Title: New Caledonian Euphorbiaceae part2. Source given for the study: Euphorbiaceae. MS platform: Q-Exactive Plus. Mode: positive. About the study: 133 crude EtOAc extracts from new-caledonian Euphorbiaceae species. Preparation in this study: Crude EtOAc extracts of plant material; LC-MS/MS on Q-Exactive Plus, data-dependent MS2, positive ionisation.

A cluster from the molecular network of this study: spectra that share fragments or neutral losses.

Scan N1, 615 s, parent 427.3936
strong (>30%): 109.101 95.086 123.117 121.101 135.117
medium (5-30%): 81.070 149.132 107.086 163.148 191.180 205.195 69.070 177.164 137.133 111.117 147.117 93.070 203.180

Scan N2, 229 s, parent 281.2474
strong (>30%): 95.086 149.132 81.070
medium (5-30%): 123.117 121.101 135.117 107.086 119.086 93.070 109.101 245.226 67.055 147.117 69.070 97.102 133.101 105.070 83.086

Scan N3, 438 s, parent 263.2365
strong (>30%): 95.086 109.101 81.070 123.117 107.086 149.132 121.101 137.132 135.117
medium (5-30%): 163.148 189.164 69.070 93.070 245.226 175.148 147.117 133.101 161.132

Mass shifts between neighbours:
N1 vs N3: delta m/z 164.157, +C12H20
N2 vs N3: delta m/z 18.011, +H2O

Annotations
N1: Peaks explained: 135.117 C10H15+, 123.117 C9H15+, 109.101 C8H13+, 95.086 C7H11+. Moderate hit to lanosterol, CC(C)=CCCC(C)C1CCC2(C)C3=C(CCC12C)C1(C)CCC(O)C(C)(C)C1CC3; C30H50O as [M+H]+. The formula is firmer than the structure.
N3: Peaks explained: 109.101 C8H13+, 95.086 C7H11+. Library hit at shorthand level: FA 18:2 | C18H32O2 | [M+H-H2O]+. Double-bond position and branching are not determined.
N2: Peaks explained: 149.132 C11H17+, 95.086 C7H11+, 81.070 C6H9+. Level 3: C18H32O2 | [M+H]+ | FA 18:2 or isomer. Double-bond position and branching are not determined.
